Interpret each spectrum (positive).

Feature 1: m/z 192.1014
MAJOR: 144.0438 [C9H6NO+ (C2H8O lost)] 192.1010 [C11H14NO2+ precursor]
MODERATE: 107.0722 [C7H9N+•] 108.0786 116.0484 [C8H6N+ (C3H8O2 lost)] 134.0608 146.0598 [C9H8NO+ (C2H6O lost)] 149.0825 [C9H11NO+•] 150.0909 [C9H12NO+ (C2H2O lost)]
MINOR: 105.0669 106.0619 117.0501 120.0452 128.0509 130.0640 132.0794 [C9H10N+ (C2H4O2 lost)] 145.0471 151.0931
Assignment: Ion formula C11H14NO2+; adduct and structure open. tR 2.4 min.

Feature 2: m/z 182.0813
MAJOR: 118.0643 [C8H8N+ (CH2O2 + H2O lost)]
MODERATE: 91.0533 [C7H7+ (C2H5NO3 lost)] 117.0564 [C8H7N+•] 123.0803 146.0598 [C9H8NO+ (2 H2O lost)]
MINOR: 77.0378 92.0579 93.0564 95.0875 105.0382 105.0695 106.0661 119.0683 121.0974 128.0471 134.0610 164.0700 [C9H10NO2+ (H2O lost)] 174.9851
Assignment: Ion C9H12NO3+, likely [M+H]+ of C9H11NO3; structure open. tR 2.9 min.
Possible structures for C9H11NO3 [M+H]+ (probability): O=C(O)c1ccccc1NCCO (23%); none of these (77%)

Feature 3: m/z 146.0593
MAJOR: 91.0539 [C7H7+ (C2HNO lost)] 117.0564 [C8H7N+•] 118.0640 [C8H8N+ (CO lost)]
MINOR: 65.0380 [C5H5+ (C4H3NO lost)] 89.0389 [C7H5+ (C2H3NO lost)] 90.0449 92.0567 116.0502 119.0669 120.0601 144.0437 146.0624
Assignment: Ion formula C9H8NO+; adduct and structure open. May be an in-source fragment of scan 2. tR 2.9 min.

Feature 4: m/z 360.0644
MAJOR: 160.0204 [C9H6NS+] 239.0264 [C13H7N2OS+]
MODERATE: 130.1207 240.0311 241.0419 [C13H9N2OS+] 243.1597 257.0381 258.1722 267.0226 342.0555
MINOR: 84.0803 161.0231 195.0546 [C12H7N2O+] 208.0626 211.0295 213.0475 [C12H9N2S+] 296.0486 [C15H10N3O2S+ (CH2O2 + H2O lost)] 314.0585 [C15H12N3O3S+ (CH2O2 lost)]
Assignment: Ion C16H14N3O5S+, likely [M+H]+ of C16H13N3O5S; structure open. Class: Carboxylic acids and derivatives. tR 3.2 min.
Possible structures for C16H13N3O5S [M+H]+ (probability): Indolokine A8, O=C(O)CNC(=O)C1=NC(C(=O)O)=C(c2c[nH]c3ccccc23)SC1 (49%); none of these (51%)

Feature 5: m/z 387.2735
MAJOR: 205.1305 [C10H18N2NaO+]
MODERATE: 178.1195 [C9H17NNaO+] 206.1338
MINOR: 179.1217 183.0622 196.1299 223.1395 255.1180
Assignment: Ion formula C20H36N4NaO2+; adduct and structure open. tR 3.3 min.

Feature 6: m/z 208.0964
MAJOR: 108.0440 [C6H6NO+] 120.0798 [C8H10N+ (C3H4O3 lost)]
MODERATE: 80.0494 [C5H6N+] 91.0540 [C7H7+] 94.0628 103.0535 [C8H7+] 105.0691 [C8H9+] 117.0682 122.0591 [C7H8NO+ (C4H6O2 lost)] 128.0608 [C10H8+•] 132.0824 147.0801 [C10H11O+ (CH3NO2 lost)] 148.0768 150.0893
MINOR: 77.0400 79.0533 [C6H7+] 109.0464 119.0734
Assignment: Ion formula C11H14NO3+; adduct and structure open. tR 3.4 min.

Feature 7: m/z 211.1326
MAJOR: 105.0691 [C8H9+] 147.1158 [C11H15+ (CH2O2 + H2O lost)]
MODERATE: 81.0699 [C6H9+] 91.0551 93.0703 [C7H9+] 107.0842 [C8H11+] 119.0842 [C9H11+ (C3H8O3 lost)] 148.1170 165.1279
MINOR: 95.0835 106.0734 109.0640 [C7H9O+] 121.0968 131.0858 [C10H11+ (C2H8O3 lost)] 133.0996 [C10H13+ (C2H6O3 lost)] 142.0749 151.1121 157.1008 [C12H13+ (3 H2O lost)]
Assignment: Ion C12H19O3+, likely [M+H]+ of C12H18O3; structure open. tR 3.4 min.

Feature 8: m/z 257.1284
MAJOR: 91.0537 [C7H7+] 132.0800 [C9H10N+]
MODERATE: 133.0831 229.1335 [C14H17N2O+ (CO lost)]
MINOR: 92.0573 121.0991 123.0796 137.0955 139.0838 160.0742 167.0842 230.1369 257.1287 [C15H17N2O2+ precursor]
Assignment: Ion formula C15H17N2O2+; adduct and structure open. tR 3.5 min.

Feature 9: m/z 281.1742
MAJOR: 93.0691 [C7H9+] 105.0696 [C8H9+] 107.0851 [C8H11+] 119.0849 [C9H11+] 121.1009 [C9H13+] 131.0852 [C10H11+] 133.0999 [C10H13+] 135.0791 [C9H11O+] 143.0847 [C11H11+] 147.0791 [C10H11O+] 149.0944 161.0959 [C11H13O+] 185.1315 [C14H17+ (C2H8O4 lost)] 227.1432 [C16H19O+ (3 H2O lost)] 245.1528 [C16H21O2+ (2 H2O lost)]
MODERATE: 91.0534 [C7H7+] 133.0645 [C9H9O+] 157.1013
Assignment: Ion formula C16H25O4+; adduct and structure open. tR 3.6 min.

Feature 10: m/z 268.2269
MAJOR: 208.2057 [C14H26N+ (C2H4O2 lost)]
MODERATE: 107.0856 [C8H11+] 109.0990 209.2094 226.2168
MINOR: 70.0665 91.0533 [C7H7+] 93.0691 [C7H9+] 95.0847 [C7H11+] 96.0826 105.0710 121.1019 123.0801 135.1172 145.1021 147.1174 149.1310 [C11H17+] 226.1402
Assignment: Ion formula C16H30NO2+; adduct and structure open. tR 3.6 min.

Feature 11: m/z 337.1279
MAJOR: 175.0383 [C10H7O3+] 193.0487 [C10H9O4+] 205.0488 [C11H9O4+]
MODERATE: 119.0486 [C8H7O+] 176.0413 206.0529 273.1122 [C16H17O4+ (CH2O2 + H2O lost)] 301.1070 [C17H17O5+ (2 H2O lost)] 319.1172 [C17H19O6+ (H2O lost)]
MINOR: 95.0485 [C6H7O+] 147.0431 [C9H7O2+] 194.0523 207.0633 [C11H11O4+] 245.0803 [C14H13O4+ (C3H8O3 lost)] 259.0948 [C15H15O4+ (C2H6O3 lost)] 274.1154 283.0973 302.1087
Assignment: Ion C17H21O7+, likely [M+H]+ of C17H20O7; structure open. tR 3.7 min.

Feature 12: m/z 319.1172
MAJOR: 175.0378 [C10H7O3+]
MODERATE: 95.0495 [C6H7O+] 101.0597 [C5H9O2+] 193.0482 [C10H9O4+] 205.0493 [C11H9O4+] 273.1121 [C16H17O4+ (CH2O2 lost)]
MINOR: 91.0565 97.0649 [C6H9O+] 119.0492 [C8H7O+] 120.0520 123.0791 147.0427 [C9H7O2+] 163.0387 [C9H7O3+] 176.0443 206.0528 219.0668 241.0878 301.1094
Assignment: Ion formula C17H19O6+; adduct and structure open. tR 3.7 min.

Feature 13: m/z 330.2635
MAJOR: 209.0445 234.2206 [C16H28N+ (C2H8O4 lost)] 252.2309 [C16H30NO+ (C2H6O3 lost)]
MODERATE: 93.0691 [C7H9+] 94.0640 [C6H8N+] 95.0493 [C6H7O+] 235.2078 253.2351
MINOR: 81.0690 [C6H9+] 95.0846 [C7H11+] 107.0845 [C8H11+] 108.0807 [C7H10N+] 109.0997 [C8H13+] 123.0778 133.1009 [C10H13+] 145.1022 151.0388 270.2447
Assignment: Ion formula C18H36NO4+; adduct and structure open. tR 3.7 min.

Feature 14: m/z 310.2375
MAJOR: 250.2166 [C16H28NO+ (C2H4O2 lost)] 268.2274
MODERATE: 95.0853 [C7H11+] 109.0998 [C8H13+] 233.1896 [C16H25O+ (C2H7NO2 lost)] 251.2189 269.2309
MINOR: 70.0647 [C4H8N+] 81.0685 [C6H9+] 107.0850 [C8H11+] 119.0845 [C9H11+] 121.1009 [C9H13+] 131.0854 [C10H11+] 133.1008 [C10H13+] 145.1026 159.1169 [C12H15+] 232.2051 [C16H26N+ (C2H6O3 lost)] 275.2008
Assignment: Ion formula C18H32NO3+; adduct and structure open. tR 4.0 min.
Possible structures for C18H31NO3 [M+H]+ (probability): 1-acetyl-6-ethyl-8-(2-oxopropyl)-azacyclododecan-7-one, CCC1CCCCN(C(C)=O)CCCCC(CC(C)=O)C1=O (10%); none of these (90%)

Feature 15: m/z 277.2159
MAJOR: 93.0691 [C7H9+] 107.0847 [C8H11+] 121.1004 [C9H13+] 135.1153 [C10H15+] 149.1314 [C11H17+]
MODERATE: 79.0529 [C6H7+] 81.0699 [C6H9+] 91.0528 95.0842 [C7H11+] 105.0406 105.0690 [C8H9+] 109.0996 119.0842 [C9H11+] 131.0834 133.1010 [C10H13+] 147.1160 [C11H15+] 159.1170 [C12H15+] 277.2171 [C18H29O2+ precursor]
Assignment: Ion formula C18H29O2+; adduct and structure open. Class: Prenol lipids. tR 4.0 min.

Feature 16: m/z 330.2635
MAJOR: 224.2368 [C15H30N+]
MODERATE: 95.0834 109.1005 [C8H13+] 119.0840 [C9H11+] 123.0802 141.0885 169.0845 [C9H13O3+] 225.2405 252.2313 [C16H30NO+ (C2H6O3 lost)] 253.2340 266.2451 [C17H32NO+ (CH2O2 + H2O lost)] 270.2408 [C16H32NO2+ (C2H4O2 lost)] 312.2503 [C18H34NO3+ (H2O lost)]
MINOR: 93.0688 [C7H9+] 125.0926 145.1003 [C11H13+] 147.1170 [C11H15+] 268.1192
Assignment: Ion formula C18H36NO4+; adduct and structure open. tR 4.1 min.

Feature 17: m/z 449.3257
MAJOR: 253.1950 271.2056 [C19H27O+]
MODERATE: 254.1964 272.2089 289.2173 431.3150 [C27H43O4+ (H2O lost)]
MINOR: 113.0591 145.1003 [C11H13+] 147.1155 [C11H15+] 159.1148 171.1158 [C13H15+] 173.1320 [C13H17+] 211.1487 269.1894 270.1950 287.2009 373.2738 [C24H37O3+ (C3H8O2 lost)] 449.3297
Assignment: Ion C27H45O5+, likely [M+H]+ of C27H44O5; structure open. tR 4.3 min.
Possible structures for C27H44O5 [M+H]+ (probability): Asperagenin, CC1C2C(CC3C4CC(O)C5CC(O)CCC5(C)C4CCC32C)OC12CCC(C)(O)CO2 (7%); CC1C2C(CC3C4CCC5CC(O)CC(O)C5(C)C4CCC32C)OC12CCC(C)(O)CO2 (3%); none of these (90%)

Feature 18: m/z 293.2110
MAJOR: 107.0485 [C7H7O+] 275.0692
MODERATE: 79.0537 [C6H7+] 91.0533 [C7H7+] 93.0694 [C7H9+] 95.0485 [C6H7O+] 105.0330 [C7H5O+] 105.0686 [C8H9+] 107.0845 [C8H11+] 117.0684 [C9H9+] 131.0850 [C10H11+] 133.1005 [C10H13+] 145.1002 [C11H13+] 163.1106 [C11H15O+] 169.0266 215.0332 229.1957 276.0731
Assignment: Ion formula C18H29O3+; adduct and structure open. tR 4.4 min.

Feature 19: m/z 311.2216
MAJOR: 133.1002 [C10H13+] 159.1157 [C12H15+]
MODERATE: 81.0696 [C6H9+] 83.0853 [C6H11+] 91.0539 [C7H7+] 93.0698 [C7H9+] 105.0696 [C8H9+] 107.0484 [C7H7O+] 107.0846 [C8H11+] 131.0846 [C10H11+] 135.1168 [C10H15+] 145.0632 [C10H9O+] 145.1005 [C11H13+] 161.0960 [C11H13O+] 163.1102 [C11H15O+] 175.1113 201.1283 275.2000 [C18H27O2+ (2 H2O lost)]
Assignment: Ion formula C18H31O4+; adduct and structure open. tR 4.4 min.

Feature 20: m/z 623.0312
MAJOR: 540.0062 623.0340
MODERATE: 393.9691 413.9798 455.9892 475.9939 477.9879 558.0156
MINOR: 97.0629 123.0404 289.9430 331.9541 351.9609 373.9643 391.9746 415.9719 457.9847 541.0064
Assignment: Unknown. tR 4.4 min.

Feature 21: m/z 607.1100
MAJOR: 247.0597 [C13H11O5+] 259.0603 [C14H11O5+] 275.0549 [C14H11O6+] 287.0559
MODERATE: 215.0325 [C12H7O4+] 231.0293 243.0283 [C13H7O5+] 260.0297 276.0584 288.0621 303.0511 304.0517 313.0356 441.0577 [C25H13O8+] 469.0533 571.0883 589.0991 590.1033
Assignment: Formula C30H22O14, ion [M+H]+. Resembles Xanthoepocin 130120 (COC12OC1(C13OC1(OC)C(=O)c1cc4cc(C)oc(=O)c4c(O)c1C3O)C(O)c1c(cc3cc(C)oc(=O)c3c1O)C2=O) but not peak for peak; possibly an isomer. Belongs to Organoheterocyclic compounds / Naphthopyrans. tR 4.6 min.

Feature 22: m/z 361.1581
MAJOR: 217.0961 [C12H13N2O2+] 218.1046 [C12H14N2O2+•]
MODERATE: 81.0699 107.0480 [C7H7O+] 121.0993 123.0798 137.0953 148.0720 153.0371 [C8H9OS+] 188.0709 245.0897 [C13H13N2O3+]
MINOR: 95.0856 97.0646 109.0626 113.0637 159.0552 [C9H7N2O+] 189.1017 [C11H13N2O+] 246.0987
Assignment: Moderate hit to Fusaperazine E, CSC1C(=O)N(C)C(=Cc2ccc(OCC=C(C)C)cc2)C(=O)N1C; C19H24N2O3S as [M+H]+. The formula is firmer than the structure. Compound class: Carboxylic acids and derivatives. tR 4.8 min.

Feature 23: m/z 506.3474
MAJOR: 236.1488 [C10H22NO5+] 506.3487 [C29H48NO6+ precursor]
MODERATE: 237.1515 331.1981
MINOR: 105.0695 111.0814 120.0837 123.0413 123.0805 131.0836 144.1003 [C7H14NO2+] 147.1156 161.1320 [C12H17+] 218.1373 332.2032 444.3533 488.3377 489.3401
Assignment: Lipid: LDGTS 19:5 (C29H47NO6, [M+H]+). Double-bond position and branching are not determined. tR 4.9 min.

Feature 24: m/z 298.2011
MAJOR: 168.0648 [C8H10NO3+] 186.0757 [C8H12NO4+]
MODERATE: 123.0441 137.0950 [C9H13O+] 141.0536 [C7H9O3+] 280.1888 [C16H26NO3+ (H2O lost)]
MINOR: 81.0700 [C6H9+] 83.0481 [C5H7O+] 93.0708 95.0844 [C7H11+] 109.1010 [C8H13+] 119.0828 121.0997 [C9H13+] 139.0755 [C8H11O2+] 142.0841 149.1332 154.0859 [C8H12NO2+] 163.1099
Assignment: Ion C16H28NO4+, likely [M+H]+ of C16H27NO4; structure open. tR 5.0 min.

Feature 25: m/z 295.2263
MAJOR: 93.0687 [C7H9+] 109.1002 [C8H13+] 151.1107 [C10H15O+]
MODERATE: 79.0539 [C6H7+] 81.0691 [C6H9+] 91.0534 [C7H7+] 95.0493 [C6H7O+] 95.0855 [C7H11+] 105.0697 [C8H9+] 117.0688 [C9H9+] 121.0999 [C9H13+] 123.0786 137.0959 [C9H13O+] 161.1311 [C12H17+] 163.1109 [C11H15O+] 179.1423 [C12H19O+] 186.0759 277.2151 [C18H29O2+ (H2O lost)]
Assignment: Ion C18H31O3+, likely [M+H]+ of C18H30O3; structure open. tR 5.2 min.

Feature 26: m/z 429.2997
MAJOR: 255.2101 [C19H27+] 269.1901 [C19H25O+]
MODERATE: 97.0647 [C6H9O+] 109.0644 [C7H9O+] 145.1006 [C11H13+] 147.1161 [C11H15+] 159.1162 [C12H15+] 161.1320 [C12H17+] 173.1318 [C13H17+] 202.1071 251.1781 [C19H23+] 253.1946 [C19H25+] 270.1931 271.2049 [C19H27O+] 273.2209 [C19H29O+] 353.2471 [C24H33O2+ (C3H8O2 lost)] 411.2913 429.3004 [C27H41O4+ precursor]
Assignment: Ion formula C27H41O4+; adduct and structure open. tR 5.2 min.

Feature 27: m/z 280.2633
MAJOR: 238.2525 [C16H32N+ (C2H2O lost)]
MODERATE: 95.0855 [C7H11+] 239.2570
MINOR: 70.0654 [C4H8N+] 93.0683 97.0609 97.1020 107.0853 109.1002 123.0809 123.1150 133.1000 [C10H13+] 137.0953 146.0581 149.0950 165.0884 184.0765 225.1004
Assignment: Ion formula C18H34NO+; adduct and structure open. tR 5.2 min.

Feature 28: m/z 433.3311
MAJOR: 255.2100 [C19H27+] 273.2211 [C19H29O+]
MODERATE: 147.1153 [C11H15+] 161.1322 [C12H17+] 256.2141 274.2251 415.3204 [C27H43O3+ (H2O lost)]
MINOR: 113.0596 [C6H9O2+] 121.1013 145.0999 [C11H13+] 159.1161 [C12H15+] 173.1310 [C13H17+] 187.1469 257.2175 311.2947 357.2789 [C24H37O2+ (C3H8O2 lost)] 416.3257 433.3321 [C27H45O4+ precursor]
Assignment: Ion formula C27H45O4+; adduct and structure open. tR 5.4 min.

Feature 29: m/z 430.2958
MAJOR: 214.1070 [C10H16NO4+]
MODERATE: 161.1319 [C12H17+] 170.1162 [C9H16NO2+] 182.1176 [C10H16NO2+] 196.0955 [C10H14NO3+] 215.1092 340.2245 [C22H30NO2+ (C4H10O2 lost)] 412.2849
MINOR: 97.0638 [C6H9O+] 140.0338 [C6H6NO3+] 163.1465 [C12H19+] 196.1330 [C11H18NO2+] 197.0967 213.1635 [C16H21+] 225.1622 [C17H21+] 358.2367 [C22H32NO3+ (C4H8O lost)] 394.2746 413.2871
Assignment: Level 3: C26H39NO4 | [M+H]+ | CCC(C)c1c(O)c(C(=O)C2C3C(C)CC(C)CC3C=CC2C2(C)OC2C)c(O)n1C or isomer. tR 6.2 min.

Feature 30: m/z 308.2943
MAJOR: 228.2317 [C14H30NO+ (C6H8 lost)]
MODERATE: 72.0442 [C3H6NO+] 95.0853 [C7H11+] 100.0739 114.0907 [C6H12NO+] 123.0805 128.1062 [C7H14NO+] 142.1226 [C8H16NO+] 156.1368 [C9H18NO+] 170.1536 [C10H20NO+] 229.2355 247.2455 308.2963 [C20H38NO+ precursor]
MINOR: 107.0850 [C8H11+] 109.1003 [C8H13+] 181.0841 249.1102 268.3033
Assignment: Ion formula C20H38NO+; adduct and structure open. tR 6.3 min.

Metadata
Organism or sample type: Monocillium ligusticum
Instrument: impact HD
Preparation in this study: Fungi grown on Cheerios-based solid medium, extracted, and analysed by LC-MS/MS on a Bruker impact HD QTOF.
Material: fungal culture extract
Medium: Cheerios-based medium
Dataset: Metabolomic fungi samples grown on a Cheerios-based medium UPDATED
